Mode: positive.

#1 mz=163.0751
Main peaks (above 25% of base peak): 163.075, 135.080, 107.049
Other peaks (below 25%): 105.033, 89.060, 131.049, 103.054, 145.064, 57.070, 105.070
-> The ion is C10H11O2+. Retention 11.3 min.
Peaks:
103.054: C8H7+ (C2H4O2 lost)
105.033: C7H5O+ (C3H6O lost)
105.070: C8H9+ (C2H2O2 lost)
107.049: C7H7O+ (C3H4O lost)
131.049: C9H7O+ (CH4O lost)
135.080: C9H11O+ (CO lost)
145.064: C10H9O+ (H2O lost)
163.075: C10H11O2+ (precursor)

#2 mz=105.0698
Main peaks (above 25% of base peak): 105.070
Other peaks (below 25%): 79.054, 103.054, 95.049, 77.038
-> The ion is C8H9+. Retention 11.3 min.
Peaks:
77.038: C6H5+ (C2H4 lost)
79.054: C6H7+ (C2H2 lost)
105.070: C8H9+ (precursor)

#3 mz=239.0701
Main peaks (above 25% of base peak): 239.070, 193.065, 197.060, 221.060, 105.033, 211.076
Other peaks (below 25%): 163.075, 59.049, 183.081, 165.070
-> The ion is C15H11O3+. Retention 11.3 min.
Possible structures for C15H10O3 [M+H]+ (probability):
1-Hydroxy-2-methylanthraquinone, Cc1ccc2c(c1O)C(=O)c1ccccc1C2=O 0.04
Pachybasin, Cc1cc(O)c2c(c1)C(=O)c1ccccc1C2=O 0.03
O=C1C2=C(C(=O)c3ccccc31)C1CC=CC1O2 0.03
something else 0.90
Peaks:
105.033: C7H5O+
165.070: C13H9+ (C2H2O3 lost)
183.081: C13H11O+ (C2O2 lost)
193.065: C14H9O+ (CH2O2 lost)
197.060: C13H9O2+ (C2H2O lost)
211.076: C14H11O2+ (CO lost)
221.060: C15H9O2+ (H2O lost)
239.070: C15H11O3+ (precursor)

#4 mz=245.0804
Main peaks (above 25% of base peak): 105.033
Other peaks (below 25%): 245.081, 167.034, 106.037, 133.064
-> The ion is C14H13O4+. Retention 11.3 min.
Peaks:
105.033: C7H5O+
167.034: C8H7O4+ (C6H6 lost)
245.081: C14H13O4+ (precursor)

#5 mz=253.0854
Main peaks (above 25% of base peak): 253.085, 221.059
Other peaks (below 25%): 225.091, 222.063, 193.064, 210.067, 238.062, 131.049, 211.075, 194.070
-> The ion is C16H13O3+. Retention 11.4 min.
Peaks:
193.064: C14H9O+ (C2H4O2 lost)
221.059: C15H9O2+ (CH4O lost)
225.091: C15H13O2+ (CO lost)
253.085: C16H13O3+ (precursor)

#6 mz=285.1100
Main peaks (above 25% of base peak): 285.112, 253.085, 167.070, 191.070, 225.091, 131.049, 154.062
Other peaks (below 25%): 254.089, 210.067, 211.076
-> The ion is C17H17O4+. Retention 11.4 min.
Peaks:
131.049: C9H7O+
167.070: C9H11O3+
191.070: C11H11O3+ (C6H6O lost)
211.076: C14H11O2+ (C3H6O2 lost)
225.091: C15H13O2+ (C2H4O2 lost)
253.085: C16H13O3+ (CH4O lost)
285.112: C17H17O4+ (precursor)

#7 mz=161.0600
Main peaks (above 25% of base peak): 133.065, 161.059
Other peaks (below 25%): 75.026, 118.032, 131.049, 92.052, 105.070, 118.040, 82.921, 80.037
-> C10H9O2+; most likely C10H8O2 as [M+H]+. No structure assigned. Retention 11.4 min.
Possible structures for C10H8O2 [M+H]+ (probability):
4-Methylcoumarin, Cc1cc(=O)oc2ccccc12 0.23
6-methylcyclopenta[c]pyran-7-carbaldehyde, Cc1cc2ccocc-2c1C=O 0.05
something else 0.72
Peaks:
105.070: C8H9+ (C2O2 lost)
131.049: C9H7O+ (CH2O lost)
133.065: C9H9O+ (CO lost)
161.059: C10H9O2+ (precursor)

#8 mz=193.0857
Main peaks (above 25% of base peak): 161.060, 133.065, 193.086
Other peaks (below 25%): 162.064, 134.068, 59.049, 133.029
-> The ion is C11H13O3+. Retention 11.4 min.
Peaks:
133.065: C9H9O+ (C2H4O2 lost)
161.060: C10H9O2+ (CH4O lost)
193.086: C11H13O3+ (precursor)

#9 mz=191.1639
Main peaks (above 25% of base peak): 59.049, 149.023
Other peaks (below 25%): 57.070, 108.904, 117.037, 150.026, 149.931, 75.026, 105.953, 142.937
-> C10H23O3+; most likely C10H22O3 as [M+H]+. No structure assigned. Retention 11.5 min.
Possible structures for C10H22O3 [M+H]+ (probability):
1-(1-butoxypropan-2-yloxy)propan-2-ol, CCCCOCC(C)OCC(C)O 0.17
3-(3-butoxypropoxy)propan-1-ol, CCCCOCCCOCCCO (in silico) 0.03
something else 0.80
Peaks:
57.070: C4H9+
59.049: C3H7O+

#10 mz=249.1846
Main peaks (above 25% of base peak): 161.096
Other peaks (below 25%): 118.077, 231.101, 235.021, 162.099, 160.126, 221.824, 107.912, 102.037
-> The ion is C16H25O2+. May be an in-source fragment. Retention 11.5 min.
Peaks:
161.096: C11H13O+ (C5H12O lost)

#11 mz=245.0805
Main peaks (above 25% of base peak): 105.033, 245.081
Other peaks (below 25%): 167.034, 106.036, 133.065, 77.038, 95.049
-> The ion is C14H13O4+. Retention 11.5 min.
Peaks:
105.033: C7H5O+
167.034: C8H7O4+ (C6H6 lost)
245.081: C14H13O4+ (precursor)

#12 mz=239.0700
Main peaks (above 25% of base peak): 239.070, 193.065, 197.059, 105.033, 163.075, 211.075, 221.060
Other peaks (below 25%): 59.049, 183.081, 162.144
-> The ion is C15H11O3+. Retention 11.5 min.
Possible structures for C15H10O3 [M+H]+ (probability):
1-Hydroxy-2-methylanthraquinone, Cc1ccc2c(c1O)C(=O)c1ccccc1C2=O 0.04
Pachybasin, Cc1cc(O)c2c(c1)C(=O)c1ccccc1C2=O 0.03
O=C1C2=C(C(=O)c3ccccc31)C1CC=CC1O2 0.03
something else 0.90
Peaks:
105.033: C7H5O+
183.081: C13H11O+ (C2O2 lost)
193.065: C14H9O+ (CH2O2 lost)
197.059: C13H9O2+ (C2H2O lost)
211.075: C14H11O2+ (CO lost)
221.060: C15H9O2+ (H2O lost)
239.070: C15H11O3+ (precursor)

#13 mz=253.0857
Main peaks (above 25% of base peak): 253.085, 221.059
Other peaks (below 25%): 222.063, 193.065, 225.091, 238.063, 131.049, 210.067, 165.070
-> The ion is C16H13O3+. Retention 11.5 min.
Peaks:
193.065: C14H9O+ (C2H4O2 lost)
221.059: C15H9O2+ (CH4O lost)
225.091: C15H13O2+ (CO lost)
253.085: C16H13O3+ (precursor)

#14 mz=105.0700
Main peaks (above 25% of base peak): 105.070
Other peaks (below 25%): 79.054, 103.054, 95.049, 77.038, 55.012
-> The ion is C8H9+. Retention 11.5 min.
Peaks:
77.038: C6H5+ (C2H4 lost)
79.054: C6H7+ (C2H2 lost)
105.070: C8H9+ (precursor)

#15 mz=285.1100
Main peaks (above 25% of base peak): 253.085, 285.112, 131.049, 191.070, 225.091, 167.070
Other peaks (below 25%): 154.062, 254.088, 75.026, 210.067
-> The ion is C17H17O4+. Retention 11.6 min.
Peaks:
131.049: C9H7O+
167.070: C9H11O3+
191.070: C11H11O3+ (C6H6O lost)
225.091: C15H13O2+ (C2H4O2 lost)
253.085: C16H13O3+ (CH4O lost)
285.112: C17H17O4+ (precursor)

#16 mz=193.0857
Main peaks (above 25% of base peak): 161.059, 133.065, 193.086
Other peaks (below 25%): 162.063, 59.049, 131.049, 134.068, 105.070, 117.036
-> The ion is C11H13O3+. Likely class: Phenols. Retention 11.6 min.
Peaks:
133.065: C9H9O+ (C2H4O2 lost)
161.059: C10H9O2+ (CH4O lost)
193.086: C11H13O3+ (precursor)

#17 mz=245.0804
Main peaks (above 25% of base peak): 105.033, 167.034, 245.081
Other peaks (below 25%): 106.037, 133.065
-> The ion is C14H13O4+. Retention 11.7 min.
Peaks:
105.033: C7H5O+
167.034: C8H7O4+ (C6H6 lost)
245.081: C14H13O4+ (precursor)

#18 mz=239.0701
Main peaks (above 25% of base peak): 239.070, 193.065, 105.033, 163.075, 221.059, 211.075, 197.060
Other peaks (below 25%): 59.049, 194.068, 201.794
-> C15H11O3+; most likely C15H10O3 as [M+H]+. No structure assigned. Retention 11.7 min.
Possible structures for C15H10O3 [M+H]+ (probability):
2-(Hydroxymethyl)anthraquinone, O=C1c2ccccc2C(=O)c2cc(CO)ccc21 0.07
1-Hydroxy-2-methylanthraquinone, Cc1ccc2c(c1O)C(=O)c1ccccc1C2=O 0.03
something else 0.90
Peaks:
105.033: C7H5O+
193.065: C14H9O+ (CH2O2 lost)
197.060: C13H9O2+ (C2H2O lost)
211.075: C14H11O2+ (CO lost)
221.059: C15H9O2+ (H2O lost)
239.070: C15H11O3+ (precursor)

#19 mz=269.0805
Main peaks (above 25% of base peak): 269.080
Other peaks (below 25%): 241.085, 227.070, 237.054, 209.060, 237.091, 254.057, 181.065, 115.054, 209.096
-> The ion is C16H13O4+. Retention 11.7 min.
Peaks:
115.054: C9H7+
181.065: C13H9O+ (C3H4O3 lost)
209.060: C14H9O2+ (C2H4O2 lost)
227.070: C14H11O3+ (C2H2O lost)
237.054: C15H9O3+ (CH4O lost)
241.085: C15H13O3+ (CO lost)
269.080: C16H13O4+ (precursor)

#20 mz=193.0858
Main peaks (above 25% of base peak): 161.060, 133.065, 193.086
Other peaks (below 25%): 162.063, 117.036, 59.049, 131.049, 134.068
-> The ion is C11H13O3+. Retention 11.8 min.
Peaks:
133.065: C9H9O+ (C2H4O2 lost)
161.060: C10H9O2+ (CH4O lost)
193.086: C11H13O3+ (precursor)

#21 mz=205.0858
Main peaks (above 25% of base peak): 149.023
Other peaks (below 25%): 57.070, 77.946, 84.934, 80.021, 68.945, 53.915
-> The ion is C12H13O3+. Retention 11.8 min.
Possible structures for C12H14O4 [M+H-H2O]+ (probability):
Diethyl phthalate, CCOC(=O)c1ccccc1C(=O)OCC 0.26
Monobutyl phthalate, CCCCOC(=O)c1ccccc1C(=O)O 0.05
something else 0.69
Peaks:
57.070: C4H9+
149.023: C8H5O3+ (C4H8 lost)

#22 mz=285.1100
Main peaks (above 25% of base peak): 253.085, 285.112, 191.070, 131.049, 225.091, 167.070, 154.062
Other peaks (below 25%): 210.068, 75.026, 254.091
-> The ion is C17H17O4+. Retention 11.8 min.
Peaks:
131.049: C9H7O+
167.070: C9H11O3+
191.070: C11H11O3+ (C6H6O lost)
225.091: C15H13O2+ (C2H4O2 lost)
253.085: C16H13O3+ (CH4O lost)
285.112: C17H17O4+ (precursor)

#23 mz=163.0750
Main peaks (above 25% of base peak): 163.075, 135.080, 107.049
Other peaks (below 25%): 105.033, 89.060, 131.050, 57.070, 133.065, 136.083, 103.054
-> The ion is C10H11O2+. Retention 11.8 min.
Peaks:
103.054: C8H7+ (C2H4O2 lost)
105.033: C7H5O+ (C3H6O lost)
107.049: C7H7O+ (C3H4O lost)
131.050: C9H7O+ (CH4O lost)
133.065: C9H9O+ (CH2O lost)
135.080: C9H11O+ (CO lost)
163.075: C10H11O2+ (precursor)

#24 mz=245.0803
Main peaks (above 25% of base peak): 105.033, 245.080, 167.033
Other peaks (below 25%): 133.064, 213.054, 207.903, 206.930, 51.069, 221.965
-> The ion is C14H13O4+. Retention 11.9 min.
Peaks:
105.033: C7H5O+
133.064: C9H9O+
167.033: C8H7O4+ (C6H6 lost)
213.054: C13H9O3+ (CH4O lost)
245.080: C14H13O4+ (precursor)

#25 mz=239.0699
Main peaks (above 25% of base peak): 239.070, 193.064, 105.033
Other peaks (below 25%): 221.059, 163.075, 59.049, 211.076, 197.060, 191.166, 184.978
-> C15H11O3+; most likely C15H10O3 as [M+H]+. No structure assigned. Retention 11.9 min.
Possible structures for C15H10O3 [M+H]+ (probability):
2-(Hydroxymethyl)anthraquinone, O=C1c2ccccc2C(=O)c2cc(CO)ccc21 0.14
1-Hydroxy-2-methylanthraquinone, Cc1ccc2c(c1O)C(=O)c1ccccc1C2=O 0.03
something else 0.83
Peaks:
105.033: C7H5O+
193.064: C14H9O+ (CH2O2 lost)
197.060: C13H9O2+ (C2H2O lost)
211.076: C14H11O2+ (CO lost)
221.059: C15H9O2+ (H2O lost)
239.070: C15H11O3+ (precursor)

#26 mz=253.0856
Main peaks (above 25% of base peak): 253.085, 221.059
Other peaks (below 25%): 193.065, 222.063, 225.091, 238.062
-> The ion is C16H13O3+. Retention 11.9 min.
Peaks:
193.065: C14H9O+ (C2H4O2 lost)
221.059: C15H9O2+ (CH4O lost)
253.085: C16H13O3+ (precursor)

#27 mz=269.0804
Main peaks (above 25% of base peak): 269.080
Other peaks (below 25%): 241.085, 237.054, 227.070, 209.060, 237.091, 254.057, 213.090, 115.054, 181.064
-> The ion is C16H13O4+. Retention 11.9 min.
Peaks:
115.054: C9H7+
181.064: C13H9O+ (C3H4O3 lost)
209.060: C14H9O2+ (C2H4O2 lost)
213.090: C14H13O2+ (C2O2 lost)
227.070: C14H11O3+ (C2H2O lost)
237.054: C15H9O3+ (CH4O lost)
241.085: C15H13O3+ (CO lost)
269.080: C16H13O4+ (precursor)

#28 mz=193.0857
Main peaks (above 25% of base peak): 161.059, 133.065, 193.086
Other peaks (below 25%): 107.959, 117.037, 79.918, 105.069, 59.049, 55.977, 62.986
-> The ion is C11H13O3+. Retention 12.0 min.
Peaks:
133.065: C9H9O+ (C2H4O2 lost)
161.059: C10H9O2+ (CH4O lost)
193.086: C11H13O3+ (precursor)

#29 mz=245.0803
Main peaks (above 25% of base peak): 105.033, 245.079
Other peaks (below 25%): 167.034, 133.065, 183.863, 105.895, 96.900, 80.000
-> The ion is C14H13O4+. Retention 12.0 min.
Peaks:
105.033: C7H5O+
133.065: C9H9O+
167.034: C8H7O4+ (C6H6 lost)
245.079: C14H13O4+ (precursor)

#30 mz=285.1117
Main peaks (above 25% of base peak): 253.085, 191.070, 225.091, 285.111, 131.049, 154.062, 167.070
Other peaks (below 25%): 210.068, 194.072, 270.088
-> The ion is C17H17O4+. Retention 12.0 min.
Peaks:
131.049: C9H7O+
167.070: C9H11O3+
191.070: C11H11O3+ (C6H6O lost)
225.091: C15H13O2+ (C2H4O2 lost)
253.085: C16H13O3+ (CH4O lost)
285.111: C17H17O4+ (precursor)

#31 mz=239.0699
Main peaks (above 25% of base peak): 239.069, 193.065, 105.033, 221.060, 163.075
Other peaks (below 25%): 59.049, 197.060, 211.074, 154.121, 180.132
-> C15H11O3+; most likely C15H10O3 as [M+H]+. No structure assigned. Retention 12.1 min.
Possible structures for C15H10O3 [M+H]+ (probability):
2-(Hydroxymethyl)anthraquinone, O=C1c2ccccc2C(=O)c2cc(CO)ccc21 0.14
1-Hydroxy-2-methylanthraquinone, Cc1ccc2c(c1O)C(=O)c1ccccc1C2=O 0.03
something else 0.83
Peaks:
105.033: C7H5O+
193.065: C14H9O+ (CH2O2 lost)
197.060: C13H9O2+ (C2H2O lost)
211.074: C14H11O2+ (CO lost)
221.060: C15H9O2+ (H2O lost)
239.069: C15H11O3+ (precursor)

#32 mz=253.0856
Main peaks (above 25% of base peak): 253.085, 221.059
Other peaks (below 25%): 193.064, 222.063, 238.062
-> The ion is C16H13O3+. Retention 12.1 min.
Peaks:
193.064: C14H9O+ (C2H4O2 lost)
221.059: C15H9O2+ (CH4O lost)
253.085: C16H13O3+ (precursor)

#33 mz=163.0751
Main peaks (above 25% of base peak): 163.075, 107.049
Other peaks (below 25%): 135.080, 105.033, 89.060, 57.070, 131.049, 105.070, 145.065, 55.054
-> The ion is C10H11O2+. Retention 12.1 min.
Peaks:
55.054: C4H7+
105.033: C7H5O+ (C3H6O lost)
105.070: C8H9+ (C2H2O2 lost)
107.049: C7H7O+ (C3H4O lost)
131.049: C9H7O+ (CH4O lost)
135.080: C9H11O+ (CO lost)
145.065: C10H9O+ (H2O lost)
163.075: C10H11O2+ (precursor)

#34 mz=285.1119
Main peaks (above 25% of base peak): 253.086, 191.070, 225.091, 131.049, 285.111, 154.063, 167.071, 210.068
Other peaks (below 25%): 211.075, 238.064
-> The ion is C17H17O4+. Retention 12.2 min.
Peaks:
131.049: C9H7O+
167.071: C9H11O3+
191.070: C11H11O3+ (C6H6O lost)
211.075: C14H11O2+ (C3H6O2 lost)
225.091: C15H13O2+ (C2H4O2 lost)
253.086: C16H13O3+ (CH4O lost)
285.111: C17H17O4+ (precursor)

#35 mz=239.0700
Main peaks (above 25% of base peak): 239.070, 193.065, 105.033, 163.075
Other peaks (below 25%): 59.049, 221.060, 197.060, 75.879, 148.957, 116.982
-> C15H11O3+; most likely C15H10O3 as [M+H]+. No structure assigned. Retention 12.2 min.
Possible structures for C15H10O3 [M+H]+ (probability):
2-(Hydroxymethyl)anthraquinone, O=C1c2ccccc2C(=O)c2cc(CO)ccc21 0.14
1-Hydroxy-2-methylanthraquinone, Cc1ccc2c(c1O)C(=O)c1ccccc1C2=O 0.03
something else 0.83
Peaks:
105.033: C7H5O+
193.065: C14H9O+ (CH2O2 lost)
197.060: C13H9O2+ (C2H2O lost)
221.060: C15H9O2+ (H2O lost)
239.070: C15H11O3+ (precursor)

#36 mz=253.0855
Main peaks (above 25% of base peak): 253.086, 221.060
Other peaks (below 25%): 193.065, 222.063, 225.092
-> The ion is C16H13O3+. Retention 12.4 min.
Peaks:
193.065: C14H9O+ (C2H4O2 lost)
221.060: C15H9O2+ (CH4O lost)
253.086: C16H13O3+ (precursor)

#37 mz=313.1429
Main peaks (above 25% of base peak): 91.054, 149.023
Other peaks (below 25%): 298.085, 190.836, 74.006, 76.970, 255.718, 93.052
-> Benzyl butyl phthalate, CCCCOC(=O)c1ccccc1C(=O)OCc1ccccc1 or a close isomer (C19H20O4, [M+H]+). Retention 12.9 min.
Possible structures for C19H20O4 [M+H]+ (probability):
Benzyl butyl phthalate, CCCCOC(=O)c1ccccc1C(=O)OCc1ccccc1 0.93
something else 0.07
Peaks:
91.054: C7H7+
149.023: C8H5O3+

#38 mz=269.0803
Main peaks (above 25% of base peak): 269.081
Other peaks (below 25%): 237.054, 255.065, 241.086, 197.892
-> The ion is C16H13O4+. Retention 13.0 min.
Peaks:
237.054: C15H9O3+ (CH4O lost)
241.086: C15H13O3+ (CO lost)
255.065: C15H11O4+ (CH2 lost)
269.081: C16H13O4+ (precursor)

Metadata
Listed for the study as a whole: Bacteria, Fungi
Instrument: Q Exactive Plus
Sample: extract: 50% methanol soak; method: reverse phase LC-MS/MS, Q Exactive Plus; material: wood shavings extract
Project: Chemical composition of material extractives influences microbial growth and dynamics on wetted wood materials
